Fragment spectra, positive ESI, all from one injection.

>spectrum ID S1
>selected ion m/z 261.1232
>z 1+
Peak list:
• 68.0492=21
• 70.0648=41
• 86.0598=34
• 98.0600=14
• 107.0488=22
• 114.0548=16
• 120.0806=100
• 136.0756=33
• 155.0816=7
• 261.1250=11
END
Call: Ion formula C14H17N2O3+; adduct and structure open. (p = 1.00). Retention time: 8.1 min.
Peaks:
261.1250 precursor
155.0816 C7H11N2O2+
136.0756 C8H10NO+
120.0806 C8H10N+
114.0548 C5H8NO2+
107.0488 C7H7O+
98.0600 C5H8NO+
86.0598 C4H8NO+
70.0648 C4H8N+
68.0492 C4H6N+

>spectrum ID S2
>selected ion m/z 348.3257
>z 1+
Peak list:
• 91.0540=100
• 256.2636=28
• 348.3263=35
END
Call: Ion formula C23H42NO+; adduct and structure open. (p = 1.00). Retention time: 8.1 min.
Peaks:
348.3263 precursor
256.2636 C16H34NO+
91.0540 C7H7+

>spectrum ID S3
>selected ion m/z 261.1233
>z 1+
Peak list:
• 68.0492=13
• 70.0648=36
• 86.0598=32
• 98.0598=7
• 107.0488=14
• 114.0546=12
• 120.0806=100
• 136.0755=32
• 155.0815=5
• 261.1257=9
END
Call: Ion formula C14H17N2O3+; adduct and structure open. (p = 1.00). Retention time: 8.2 min.
Peaks:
261.1257 precursor
155.0815 C7H11N2O2+
136.0755 C8H10NO+
120.0806 C8H10N+
114.0546 C5H8NO2+
107.0488 C7H7O+
98.0598 C5H8NO+
86.0598 C4H8NO+
70.0648 C4H8N+
68.0492 C4H6N+

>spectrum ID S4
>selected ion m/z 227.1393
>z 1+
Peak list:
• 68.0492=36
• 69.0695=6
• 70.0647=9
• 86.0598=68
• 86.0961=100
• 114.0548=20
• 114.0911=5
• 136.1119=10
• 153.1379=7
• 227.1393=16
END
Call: Formula C11H18N2O3, ion [M+H]+. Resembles cyclo(L-Leu-L-4-Hyp) (CC(C)CC1NC(=O)C2CC(O)CN2C1=O) but not peak for peak; possibly an isomer. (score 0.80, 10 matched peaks). Retention time: 8.2 min.
Peaks:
227.1393 precursor
153.1379 C9H17N2+
136.1119 C9H14N+
114.0911 C6H12NO+
114.0548 C5H8NO2+
86.0961 C5H12N+
86.0598 C4H8NO+
70.0647 C4H8N+
69.0695 C5H9+
68.0492 C4H6N+

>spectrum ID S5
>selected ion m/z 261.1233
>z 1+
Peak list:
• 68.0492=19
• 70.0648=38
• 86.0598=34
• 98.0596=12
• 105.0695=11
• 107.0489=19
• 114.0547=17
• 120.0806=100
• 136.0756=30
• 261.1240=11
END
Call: Likely formula C14H16N2O3 ([M+H]+, ion C14H17N2O3+). (p = 0.93). Retention time: 8.2 min.
Ranked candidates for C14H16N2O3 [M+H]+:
cyclo(Phe-4-Hyp), O=C1C(Cc2ccccc2)N=C(O)C2CC(O)CN12, p=0.30
cyclo(tyrosyl-prolyl), O=C1NC(Cc2ccc(O)cc2)C(=O)N2CCCC12, p=0.27
cyclo(-L-Phe-D-6-Hyp), O=C1C(Cc2ccccc2)N=C(O)C2(O)CCCN12, p=0.09
O=C1NC(Cc2ccccc2)C(=O)N2CCC(O)C12, p=0.03
none of these, p=0.31
Peaks:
261.1240 precursor
136.0756 C8H10NO+
120.0806 C8H10N+
114.0547 C5H8NO2+
107.0489 C7H7O+
105.0695 C8H9+
98.0596 C5H8NO+
86.0598 C4H8NO+
70.0648 C4H8N+
68.0492 C4H6N+

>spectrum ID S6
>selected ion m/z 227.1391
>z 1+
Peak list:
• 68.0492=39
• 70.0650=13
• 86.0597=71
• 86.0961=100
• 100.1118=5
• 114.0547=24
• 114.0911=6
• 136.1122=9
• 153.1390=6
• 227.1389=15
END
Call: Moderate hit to cyclo(L-Leu-L-4-Hyp), CC(C)CC1NC(=O)C2CC(O)CN2C1=O; C11H18N2O3 as [M+H]+. The formula is firmer than the structure. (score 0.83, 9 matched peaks). Retention time: 8.3 min.
Peaks:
227.1389 precursor
153.1390 C9H17N2+
136.1122 C9H14N+
114.0911 C6H12NO+
114.0547 C5H8NO2+
86.0961 C5H12N+
86.0597 C4H8NO+
68.0492 C4H6N+

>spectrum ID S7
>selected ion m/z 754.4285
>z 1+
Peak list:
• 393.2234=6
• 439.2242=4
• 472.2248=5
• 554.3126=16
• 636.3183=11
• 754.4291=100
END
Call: Not annotated. Retention time: 8.3 min.

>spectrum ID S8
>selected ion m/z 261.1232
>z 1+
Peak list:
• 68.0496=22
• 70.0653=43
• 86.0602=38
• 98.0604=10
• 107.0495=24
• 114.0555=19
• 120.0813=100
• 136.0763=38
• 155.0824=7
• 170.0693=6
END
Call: Likely formula C14H16N2O3 ([M+H]+, ion C14H17N2O3+). (p = 0.94). Retention time: 8.3 min.
Ranked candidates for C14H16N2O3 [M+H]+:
cyclo(Phe-4-Hyp), O=C1C(Cc2ccccc2)N=C(O)C2CC(O)CN12, p=0.30
cyclo(tyrosyl-prolyl), O=C1NC(Cc2ccc(O)cc2)C(=O)N2CCCC12, p=0.27
cyclo(-L-Phe-D-6-Hyp), O=C1C(Cc2ccccc2)N=C(O)C2(O)CCCN12, p=0.09
O=C1NC(Cc2ccccc2)C(=O)N2CCC(O)C12, p=0.03
none of these, p=0.31
Peaks:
136.0763 C8H10NO+
120.0813 C8H10N+
114.0555 C5H8NO2+
107.0495 C7H7O+
98.0604 C5H8NO+
86.0602 C4H8NO+
70.0653 C4H8N+
68.0496 C4H6N+

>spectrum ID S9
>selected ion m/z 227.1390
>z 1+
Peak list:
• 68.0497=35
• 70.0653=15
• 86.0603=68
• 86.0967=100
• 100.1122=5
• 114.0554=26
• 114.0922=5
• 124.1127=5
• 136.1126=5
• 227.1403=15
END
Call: C11H18N2O3, [M+H]+: cyclo(L-Leu-L-4-Hyp) or an isomer (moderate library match). CC(C)CC1NC(=O)C2CC(O)CN2C1=O. Retention time: 8.3 min.
Peaks:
227.1403 precursor
136.1126 C9H14N+
124.1127 C8H14N+
114.0922 C6H12NO+
114.0554 C5H8NO2+
86.0967 C5H12N+
86.0603 C4H8NO+
70.0653 C4H8N+
68.0497 C4H6N+

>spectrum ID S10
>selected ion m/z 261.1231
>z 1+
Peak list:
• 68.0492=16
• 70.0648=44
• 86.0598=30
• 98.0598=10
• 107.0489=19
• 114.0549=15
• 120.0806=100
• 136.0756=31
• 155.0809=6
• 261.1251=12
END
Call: Ion formula C14H17N2O3+; adduct and structure open. (p = 1.00). Retention time: 8.4 min.
Peaks:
261.1251 precursor
155.0809 C7H11N2O2+
136.0756 C8H10NO+
120.0806 C8H10N+
114.0549 C5H8NO2+
107.0489 C7H7O+
98.0598 C5H8NO+
86.0598 C4H8NO+
70.0648 C4H8N+
68.0492 C4H6N+

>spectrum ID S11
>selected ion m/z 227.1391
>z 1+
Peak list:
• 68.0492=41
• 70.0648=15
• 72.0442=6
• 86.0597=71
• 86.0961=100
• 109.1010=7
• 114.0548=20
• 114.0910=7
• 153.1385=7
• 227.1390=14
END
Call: Tentative: cyclo(L-Leu-L-4-Hyp) (C11H18N2O3, [M+H]+), C1(CC(C)C)NC(=O)C2CC(O)CN2C1=O, or a close isomer. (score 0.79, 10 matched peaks). Retention time: 8.4 min.
Peaks:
227.1390 precursor
153.1385 C9H17N2+
114.0910 C6H12NO+
114.0548 C5H8NO2+
86.0961 C5H12N+
86.0597 C4H8NO+
72.0442 C3H6NO+
70.0648 C4H8N+
68.0492 C4H6N+

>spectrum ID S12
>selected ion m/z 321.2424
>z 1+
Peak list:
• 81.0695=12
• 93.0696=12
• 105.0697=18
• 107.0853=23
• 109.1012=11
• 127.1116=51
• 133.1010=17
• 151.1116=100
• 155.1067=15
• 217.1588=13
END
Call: Ion formula C20H33O3+; adduct and structure open. (p = 1.00). Retention time: 8.5 min.
Peaks:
217.1588 C15H21O+
155.1067 C9H15O2+
151.1116 C10H15O+
133.1010 C10H13+
127.1116 C8H15O+
109.1012 C8H13+
107.0853 C8H11+
105.0697 C8H9+
93.0696 C7H9+
81.0695 C6H9+

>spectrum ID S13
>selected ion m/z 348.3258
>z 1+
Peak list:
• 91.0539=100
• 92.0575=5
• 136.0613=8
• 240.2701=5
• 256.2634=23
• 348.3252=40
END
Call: Ion formula C23H42NO+; adduct and structure open. (p = 1.00). Retention time: 8.5 min.
Peaks:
348.3252 precursor
256.2634 C16H34NO+
91.0539 C7H7+

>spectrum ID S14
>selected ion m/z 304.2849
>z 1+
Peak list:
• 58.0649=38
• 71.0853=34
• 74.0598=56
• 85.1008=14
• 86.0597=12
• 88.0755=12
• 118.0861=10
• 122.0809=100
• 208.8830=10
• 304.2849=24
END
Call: Ion formula C17H38NO3+; adduct and structure open. (p = 0.96). Retention time: 8.5 min.
Peaks:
304.2849 precursor
122.0809 C4H12NO3+
118.0861 C5H12NO2+
88.0755 C4H10NO+
86.0597 C4H8NO+
85.1008 C6H13+
74.0598 C3H8NO+
71.0853 C5H11+
58.0649 C3H8N+

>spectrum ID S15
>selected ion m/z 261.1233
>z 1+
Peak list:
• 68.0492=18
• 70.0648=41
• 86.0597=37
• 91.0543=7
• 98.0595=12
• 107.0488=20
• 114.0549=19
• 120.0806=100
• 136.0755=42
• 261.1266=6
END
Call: Ion formula C14H17N2O3+; adduct and structure open. Likely class: Carboxylic acids and derivatives. (p = 1.00). Retention time: 8.5 min.
Peaks:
136.0755 C8H10NO+
120.0806 C8H10N+
114.0549 C5H8NO2+
107.0488 C7H7O+
98.0595 C5H8NO+
91.0543 C7H7+
86.0597 C4H8NO+
70.0648 C4H8N+
68.0492 C4H6N+

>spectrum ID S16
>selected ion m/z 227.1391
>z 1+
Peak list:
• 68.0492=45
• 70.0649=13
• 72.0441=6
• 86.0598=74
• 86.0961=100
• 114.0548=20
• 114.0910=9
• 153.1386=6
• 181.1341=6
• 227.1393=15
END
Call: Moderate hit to cyclo(L-Leu-L-4-Hyp), CC(C)CC1NC(=O)C2CC(O)CN2C1=O; C11H18N2O3 as [M+H]+. The formula is firmer than the structure. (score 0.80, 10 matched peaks). Retention time: 8.5 min.
Peaks:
227.1393 precursor
181.1341 C10H17N2O+
153.1386 C9H17N2+
114.0910 C6H12NO+
114.0548 C5H8NO2+
86.0961 C5H12N+
86.0598 C4H8NO+
72.0441 C3H6NO+
70.0649 C4H8N+
68.0492 C4H6N+

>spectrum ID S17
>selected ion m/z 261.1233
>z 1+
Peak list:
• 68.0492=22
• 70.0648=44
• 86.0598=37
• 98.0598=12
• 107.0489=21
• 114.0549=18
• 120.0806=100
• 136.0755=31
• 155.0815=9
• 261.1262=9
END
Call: Likely formula C14H16N2O3 ([M+H]+, ion C14H17N2O3+). (p = 0.94). Retention time: 8.6 min.
Ranked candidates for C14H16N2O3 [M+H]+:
cyclo(Phe-4-Hyp), O=C1C(Cc2ccccc2)N=C(O)C2CC(O)CN12, p=0.30
cyclo(tyrosyl-prolyl), O=C1NC(Cc2ccc(O)cc2)C(=O)N2CCCC12, p=0.27
cyclo(-L-Phe-D-6-Hyp), O=C1C(Cc2ccccc2)N=C(O)C2(O)CCCN12, p=0.09
O=C1NC(Cc2ccccc2)C(=O)N2CCC(O)C12, p=0.03
none of these, p=0.31
Peaks:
155.0815 C7H11N2O2+
136.0755 C8H10NO+
120.0806 C8H10N+
114.0549 C5H8NO2+
107.0489 C7H7O+
98.0598 C5H8NO+
86.0598 C4H8NO+
70.0648 C4H8N+
68.0492 C4H6N+

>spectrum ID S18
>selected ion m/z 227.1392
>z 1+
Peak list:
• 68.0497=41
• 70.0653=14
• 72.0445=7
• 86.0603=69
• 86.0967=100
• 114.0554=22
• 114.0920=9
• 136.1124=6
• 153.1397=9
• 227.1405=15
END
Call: Tentative: cyclo(L-Leu-L-4-Hyp) (C11H18N2O3, [M+H]+), CC(C)CC1NC(=O)C2CC(O)CN2C1=O, or a close isomer. Retention time: 8.6 min.
Peaks:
227.1405 precursor
136.1124 C9H14N+
114.0920 C6H12NO+
114.0554 C5H8NO2+
86.0967 C5H12N+
86.0603 C4H8NO+
72.0445 C3H6NO+
70.0653 C4H8N+
68.0497 C4H6N+

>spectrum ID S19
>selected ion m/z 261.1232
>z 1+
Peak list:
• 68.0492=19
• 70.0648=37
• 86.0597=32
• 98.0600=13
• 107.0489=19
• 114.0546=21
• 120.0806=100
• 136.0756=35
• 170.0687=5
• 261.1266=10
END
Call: Likely formula C14H16N2O3 ([M+H]+, ion C14H17N2O3+). (p = 0.94). Retention time: 8.7 min.
Ranked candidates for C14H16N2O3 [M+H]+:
cyclo(Phe-4-Hyp), O=C1C(Cc2ccccc2)N=C(O)C2CC(O)CN12, p=0.30
cyclo(tyrosyl-prolyl), O=C1NC(Cc2ccc(O)cc2)C(=O)N2CCCC12, p=0.27
cyclo(-L-Phe-D-6-Hyp), O=C1C(Cc2ccccc2)N=C(O)C2(O)CCCN12, p=0.09
O=C1NC(Cc2ccccc2)C(=O)N2CCC(O)C12, p=0.03
none of these, p=0.31
Peaks:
136.0756 C8H10NO+
120.0806 C8H10N+
114.0546 C5H8NO2+
107.0489 C7H7O+
98.0600 C5H8NO+
86.0597 C4H8NO+
70.0648 C4H8N+
68.0492 C4H6N+

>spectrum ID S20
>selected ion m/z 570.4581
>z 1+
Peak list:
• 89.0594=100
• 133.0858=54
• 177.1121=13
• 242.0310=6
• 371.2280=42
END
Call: Likely formula C29H60O9 ([M+NH4]+, ion C29H64NO9+). (p = 0.95). Retention time: 8.7 min.
Ranked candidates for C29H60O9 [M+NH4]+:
CCCCCCCCCCCC(C)OCCOCCOCCOCCOCCOCCOCCOCCO, p=0.26
CCCCCCCCCCCCCOCCOCCOCCOCCOCCOCCOCCOCCO, p=0.14
CCCCCCCCCCC(CC)OCCOCCOCCOCCOCCOCCOCCOCCO (in silico), p=0.04
CCCCCCC(CCCCCC)OCCOCCOCCOCCOCCOCCOCCOCCO (in silico), p=0.03
none of these, p=0.53
Peaks:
371.2280 C16H35O9+
177.1121 C8H17O4+
133.0858 C6H13O3+
89.0594 C4H9O2+

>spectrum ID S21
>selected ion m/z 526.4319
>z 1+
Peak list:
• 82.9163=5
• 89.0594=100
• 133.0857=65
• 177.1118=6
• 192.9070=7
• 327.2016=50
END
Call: Likely formula C27H56O8 ([M+NH4]+, ion C27H60NO8+). (p = 0.98). Retention time: 8.7 min.
Ranked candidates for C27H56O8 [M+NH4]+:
CCCCCCCCCCCCCOCCOCCOCCOCCOCCOCCOCCO, p=0.19
CCCCCCCCCCCC(C)OCCOCCOCCOCCOCCOCCOCCO (in silico), p=0.10
none of these, p=0.71
Peaks:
327.2016 C14H31O8+

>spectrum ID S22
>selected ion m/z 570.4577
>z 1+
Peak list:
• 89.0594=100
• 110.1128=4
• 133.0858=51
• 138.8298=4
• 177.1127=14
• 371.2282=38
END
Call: Likely formula C29H60O9 ([M+NH4]+, ion C29H64NO9+). (p = 0.95). Retention time: 8.8 min.
Ranked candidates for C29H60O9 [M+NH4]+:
CCCCCCCCCCCC(C)OCCOCCOCCOCCOCCOCCOCCOCCO, p=0.26
CCCCCCCCCCCCCOCCOCCOCCOCCOCCOCCOCCOCCO, p=0.14
CCCCCCCCCCC(CC)OCCOCCOCCOCCOCCOCCOCCOCCO (in silico), p=0.04
CCCCCCC(CCCCCC)OCCOCCOCCOCCOCCOCCOCCOCCO (in silico), p=0.03
none of these, p=0.53
Peaks:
371.2282 C16H35O9+
177.1127 C8H17O4+
133.0858 C6H13O3+
89.0594 C4H9O2+

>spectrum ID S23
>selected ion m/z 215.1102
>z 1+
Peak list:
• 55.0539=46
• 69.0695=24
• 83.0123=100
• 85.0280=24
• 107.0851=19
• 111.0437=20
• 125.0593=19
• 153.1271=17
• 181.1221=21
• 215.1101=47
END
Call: Likely formula C11H18O2S ([M+H]+, ion C11H19O2S+). (p = 0.98). Retention time: 8.8 min.
Peaks:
215.1101 precursor
181.1221 C11H17O2+
153.1271 C10H17O+
125.0593 C7H9O2+
111.0437 C6H7O2+
107.0851 C8H11+
85.0280 C4H5O2+
83.0123 C4H3O2+
69.0695 C5H9+
55.0539 C4H7+

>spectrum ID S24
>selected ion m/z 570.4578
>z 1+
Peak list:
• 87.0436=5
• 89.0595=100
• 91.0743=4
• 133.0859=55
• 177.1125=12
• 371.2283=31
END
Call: Likely formula C29H60O9 ([M+NH4]+, ion C29H64NO9+). (p = 0.96). Retention time: 8.9 min.
Ranked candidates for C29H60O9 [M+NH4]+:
CCCCCCCCCCCC(C)OCCOCCOCCOCCOCCOCCOCCOCCO, p=0.26
CCCCCCCCCCCCCOCCOCCOCCOCCOCCOCCOCCOCCO, p=0.14
CCCCCCCCCCC(CC)OCCOCCOCCOCCOCCOCCOCCOCCO (in silico), p=0.04
CCCCCCC(CCCCCC)OCCOCCOCCOCCOCCOCCOCCOCCO (in silico), p=0.03
none of these, p=0.53
Peaks:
371.2283 C16H35O9+
177.1125 C8H17O4+
133.0859 C6H13O3+
91.0743 C4H11O2+
89.0595 C4H9O2+
87.0436 C4H7O2+

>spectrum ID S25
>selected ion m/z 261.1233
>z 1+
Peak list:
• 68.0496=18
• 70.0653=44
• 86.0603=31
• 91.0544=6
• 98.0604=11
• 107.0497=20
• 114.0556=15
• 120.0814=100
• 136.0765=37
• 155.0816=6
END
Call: Likely formula C14H16N2O3 ([M+H]+, ion C14H17N2O3+). (p = 0.94). Retention time: 8.9 min.
Ranked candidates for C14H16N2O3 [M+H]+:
cyclo(Phe-4-Hyp), O=C1C(Cc2ccccc2)N=C(O)C2CC(O)CN12, p=0.30
cyclo(tyrosyl-prolyl), O=C1NC(Cc2ccc(O)cc2)C(=O)N2CCCC12, p=0.27
cyclo(-L-Phe-D-6-Hyp), O=C1C(Cc2ccccc2)N=C(O)C2(O)CCCN12, p=0.09
O=C1NC(Cc2ccccc2)C(=O)N2CCC(O)C12, p=0.03
none of these, p=0.31
Peaks:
155.0816 C7H11N2O2+
120.0814 C8H10N+
114.0556 C5H8NO2+
107.0497 C7H7O+
98.0604 C5H8NO+
91.0544 C7H7+
86.0603 C4H8NO+
70.0653 C4H8N+
68.0496 C4H6N+

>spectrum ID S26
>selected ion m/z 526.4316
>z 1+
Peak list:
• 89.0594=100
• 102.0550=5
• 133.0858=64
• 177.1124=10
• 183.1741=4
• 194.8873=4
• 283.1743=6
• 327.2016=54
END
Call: Likely formula C27H56O8 ([M+NH4]+, ion C27H60NO8+). Likely class: Organooxygen compounds. (p = 0.98). Retention time: 8.9 min.
Ranked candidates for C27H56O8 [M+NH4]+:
CCCCCCCCCCCCCOCCOCCOCCOCCOCCOCCOCCO, p=0.19
CCCCCCCCCCCC(C)OCCOCCOCCOCCOCCOCCOCCO (in silico), p=0.10
none of these, p=0.71
Peaks:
327.2016 C14H31O8+
283.1743 C12H27O7+
183.1741 C12H23O+

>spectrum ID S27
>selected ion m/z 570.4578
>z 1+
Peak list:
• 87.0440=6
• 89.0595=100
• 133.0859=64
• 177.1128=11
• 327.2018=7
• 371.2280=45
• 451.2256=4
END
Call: Likely formula C29H60O9 ([M+NH4]+, ion C29H64NO9+). (p = 0.95). Retention time: 8.9 min.
Ranked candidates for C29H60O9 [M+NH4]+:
CCCCCCCCCCCC(C)OCCOCCOCCOCCOCCOCCOCCOCCO, p=0.26
CCCCCCCCCCCCCOCCOCCOCCOCCOCCOCCOCCOCCO, p=0.14
CCCCCCCCCCC(CC)OCCOCCOCCOCCOCCOCCOCCOCCO (in silico), p=0.04
CCCCCCC(CCCCCC)OCCOCCOCCOCCOCCOCCOCCOCCO (in silico), p=0.03
none of these, p=0.53
Peaks:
371.2280 C16H35O9+
327.2018 C14H31O8+
177.1128 C8H17O4+
133.0859 C6H13O3+
89.0595 C4H9O2+
87.0440 C4H7O2+

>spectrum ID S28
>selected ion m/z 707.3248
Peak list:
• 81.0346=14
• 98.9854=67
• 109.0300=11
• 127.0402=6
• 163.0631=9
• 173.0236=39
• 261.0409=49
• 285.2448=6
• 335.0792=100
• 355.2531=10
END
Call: No confident match or formula. Retention time: 8.9 min.

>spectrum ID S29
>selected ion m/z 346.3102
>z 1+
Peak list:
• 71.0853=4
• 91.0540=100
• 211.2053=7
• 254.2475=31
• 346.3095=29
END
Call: Likely formula C23H40NO ([M]+, ion C23H40NO+). (p = 0.89). Retention time: 8.9 min.
Ranked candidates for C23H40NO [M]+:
CC(=O)CCCCCCCCCCCC[N+](C)(C)Cc1ccccc1, p=0.06
CCCCCCCCCCCC(=O)CC[N+](C)(C)Cc1ccccc1 (in silico), p=0.04
CCCCCCCCC(=O)CCCCC[N+](C)(C)Cc1ccccc1 (in silico), p=0.03
none of these, p=0.87
Peaks:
346.3095 precursor
254.2475 C16H32NO+
211.2053 C14H27O+
91.0540 C7H7+
71.0853 C5H11+

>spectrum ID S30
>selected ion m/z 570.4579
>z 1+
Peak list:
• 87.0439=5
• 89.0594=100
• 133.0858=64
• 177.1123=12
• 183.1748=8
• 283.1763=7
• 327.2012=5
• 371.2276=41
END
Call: Likely formula C29H60O9 ([M+NH4]+, ion C29H64NO9+). (p = 0.96). Retention time: 9.0 min.
Ranked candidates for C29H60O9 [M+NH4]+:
CCCCCCCCCCCC(C)OCCOCCOCCOCCOCCOCCOCCOCCO, p=0.26
CCCCCCCCCCCCCOCCOCCOCCOCCOCCOCCOCCOCCO, p=0.14
CCCCCCCCCCC(CC)OCCOCCOCCOCCOCCOCCOCCOCCO (in silico), p=0.04
CCCCCCC(CCCCCC)OCCOCCOCCOCCOCCOCCOCCOCCO (in silico), p=0.03
none of these, p=0.53
Peaks:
371.2276 C16H35O9+
327.2012 C14H31O8+
183.1748 C12H23O+
177.1123 C8H17O4+
133.0858 C6H13O3+
89.0594 C4H9O2+
87.0439 C4H7O2+

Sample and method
Source: Amycolatopsis japonicum
Instrument: Orbitrap ID-X
Preparation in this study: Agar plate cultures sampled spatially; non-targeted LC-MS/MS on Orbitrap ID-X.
Setting: agar plate
Title: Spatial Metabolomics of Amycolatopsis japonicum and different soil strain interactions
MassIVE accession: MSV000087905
